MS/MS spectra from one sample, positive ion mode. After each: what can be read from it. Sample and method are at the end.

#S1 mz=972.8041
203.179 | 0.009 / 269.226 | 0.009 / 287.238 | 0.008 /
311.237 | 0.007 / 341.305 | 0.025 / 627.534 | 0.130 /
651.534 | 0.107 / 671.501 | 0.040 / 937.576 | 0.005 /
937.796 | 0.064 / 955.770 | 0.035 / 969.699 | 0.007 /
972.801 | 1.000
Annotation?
[M+NH4]+ of TG 60:10, C63H102O6 (rule-based lipid annotation). Retention 617 s.
Assigned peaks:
- 203.179 C15H23+
- 269.226 C20H29+
- 287.238 C20H31O+
- 311.237 C22H31O+
- 341.305 C21H41O3+
- 627.534 C41H71O4+
- 651.534 C43H71O4+
- 671.501 C45H67O4+
- 972.801 C63H106NO6+ (precursor)

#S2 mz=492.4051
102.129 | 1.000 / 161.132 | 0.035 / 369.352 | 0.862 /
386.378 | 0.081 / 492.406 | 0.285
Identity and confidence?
The ion is best explained as C30H54NO4+. Retention 666 s.
Assigned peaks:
- 102.129 C6H16N+
- 369.352 C27H45+
- 386.378 C27H48N+
- 492.406 C30H54NO4+ (precursor)

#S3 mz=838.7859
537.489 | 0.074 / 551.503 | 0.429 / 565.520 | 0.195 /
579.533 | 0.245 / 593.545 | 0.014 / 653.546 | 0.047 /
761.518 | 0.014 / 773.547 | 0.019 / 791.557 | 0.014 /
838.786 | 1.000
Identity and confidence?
triacylglycerol; TG 49:0; C52H100O6; [M+NH4]+. Retention 639 s.
Assigned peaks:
- 537.489 C34H65O4+
- 551.503 C35H67O4+
- 565.520 C36H69O4+
- 579.533 C37H71O4+
- 838.786 C52H104NO6+ (precursor)

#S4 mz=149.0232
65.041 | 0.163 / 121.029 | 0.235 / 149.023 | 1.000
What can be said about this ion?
Ion formula C8H5O3+; adduct and structure open. (p = 1.00). Retention 1001 s.
Assigned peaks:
- 121.029 C7H5O2+ (loss of CO)
- 149.023 C8H5O3+ (precursor)

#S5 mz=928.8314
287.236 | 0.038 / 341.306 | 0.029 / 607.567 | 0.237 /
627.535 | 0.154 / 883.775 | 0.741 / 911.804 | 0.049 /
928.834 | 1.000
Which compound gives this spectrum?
Level 3: TG 56:4 | C59H106O6 | [M+NH4]+. Retention 646 s.
Assigned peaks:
- 287.236 C20H31O+
- 607.567 C39H75O4+
- 627.535 C41H71O4+
- 883.775 C57H103O6+ (loss of C2H7N)
- 911.804 C59H107O6+ (loss of NH3)
- 928.834 C59H110NO6+ (precursor)

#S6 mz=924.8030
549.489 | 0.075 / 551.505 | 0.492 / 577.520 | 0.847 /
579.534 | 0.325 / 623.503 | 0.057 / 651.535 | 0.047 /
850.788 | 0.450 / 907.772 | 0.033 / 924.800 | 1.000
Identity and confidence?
Ion formula C59H106NO6+; adduct and structure open. Class: Glycerolipids. (p = 0.99). Retention 632 s.
Assigned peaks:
- 549.489 C35H65O4+
- 551.505 C35H67O4+
- 577.520 C37H69O4+
- 579.534 C37H71O4+
- 623.503 C41H67O4+
- 651.535 C43H71O4+
- 924.800 C59H106NO6+ (precursor)

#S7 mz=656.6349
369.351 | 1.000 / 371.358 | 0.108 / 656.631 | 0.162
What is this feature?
cholesteryl ester; CE 17:0; C44H78O2; [M+NH4]+. Retention 664 s.
Assigned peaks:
- 369.351 C27H45+
- 656.631 C44H82NO2+ (precursor)

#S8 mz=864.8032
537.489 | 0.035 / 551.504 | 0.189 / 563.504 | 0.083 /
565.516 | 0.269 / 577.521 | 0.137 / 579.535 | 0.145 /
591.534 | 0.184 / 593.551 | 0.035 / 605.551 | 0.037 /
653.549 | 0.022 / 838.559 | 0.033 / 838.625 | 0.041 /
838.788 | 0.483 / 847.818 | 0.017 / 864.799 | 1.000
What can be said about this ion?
Ion formula C54H106NO6+; adduct and structure open. (p = 0.98). Retention 640 s.
Assigned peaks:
- 537.489 C34H65O4+
- 551.504 C35H67O4+
- 563.504 C36H67O4+
- 565.516 C36H69O4+
- 577.521 C37H69O4+
- 579.535 C37H71O4+
- 591.534 C38H71O4+
- 593.551 C38H73O4+
- 605.551 C39H73O4+
- 838.788 C52H104NO6+ (loss of C2H2)
- 864.799 C54H106NO6+ (precursor)

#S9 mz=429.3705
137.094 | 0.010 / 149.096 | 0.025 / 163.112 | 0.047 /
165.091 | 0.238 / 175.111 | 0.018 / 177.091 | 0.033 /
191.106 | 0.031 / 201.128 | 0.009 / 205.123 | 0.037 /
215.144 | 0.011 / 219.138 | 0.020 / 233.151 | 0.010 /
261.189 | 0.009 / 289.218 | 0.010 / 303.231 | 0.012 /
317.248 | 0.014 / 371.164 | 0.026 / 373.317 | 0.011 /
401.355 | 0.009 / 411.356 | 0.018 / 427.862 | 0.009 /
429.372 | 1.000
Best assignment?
Ion formula C29H49O2+; adduct and structure open. Class: Prenol lipids. (p = 0.98). Retention 674 s.
Possible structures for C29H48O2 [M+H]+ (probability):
- Cc1c(C)c2c(c(C)c1O)CCC(C)(C=CCC(C)CCCC(C)CCCC(C)C)O2: 26%
- something else: 74%
Assigned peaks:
- 149.096 C10H13O+
- 163.112 C11H15O+
- 165.091 C10H13O2+
- 175.111 C12H15O+
- 177.091 C11H13O2+
- 191.106 C12H15O2+
- 205.123 C13H17O2+
- 215.144 C15H19O+
- 219.138 C14H19O2+
- 289.218 C19H29O2+
- 303.231 C20H31O2+
- 317.248 C21H33O2+
- 429.372 C29H49O2+ (precursor)

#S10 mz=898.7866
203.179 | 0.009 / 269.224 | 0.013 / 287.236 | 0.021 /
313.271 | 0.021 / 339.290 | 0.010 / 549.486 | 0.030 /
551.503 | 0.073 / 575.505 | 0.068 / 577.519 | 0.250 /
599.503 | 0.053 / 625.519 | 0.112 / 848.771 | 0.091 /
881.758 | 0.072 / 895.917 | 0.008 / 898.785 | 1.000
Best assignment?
Ion formula C57H104NO6+; adduct and structure open. (p = 1.00). Retention 620 s.
Assigned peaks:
- 287.236 C20H31O+
- 339.290 C21H39O3+
- 549.486 C35H65O4+
- 551.503 C35H67O4+
- 575.505 C37H67O4+
- 577.519 C37H69O4+
- 599.503 C39H67O4+
- 625.519 C41H69O4+
- 848.771 C53H102NO6+ (loss of C4H2)
- 881.758 C57H101O6+ (loss of NH3)
- 898.785 C57H104NO6+ (precursor)

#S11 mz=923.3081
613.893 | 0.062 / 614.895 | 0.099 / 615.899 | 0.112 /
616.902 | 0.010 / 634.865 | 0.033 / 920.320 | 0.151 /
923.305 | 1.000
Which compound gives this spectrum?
Unassigned. Retention 624 s.

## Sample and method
Source: Mus musculus
Run details: genotype: Abca1/Abcg1 double knockout, cone specific; time: 1 year old; material: retinal tissue
Data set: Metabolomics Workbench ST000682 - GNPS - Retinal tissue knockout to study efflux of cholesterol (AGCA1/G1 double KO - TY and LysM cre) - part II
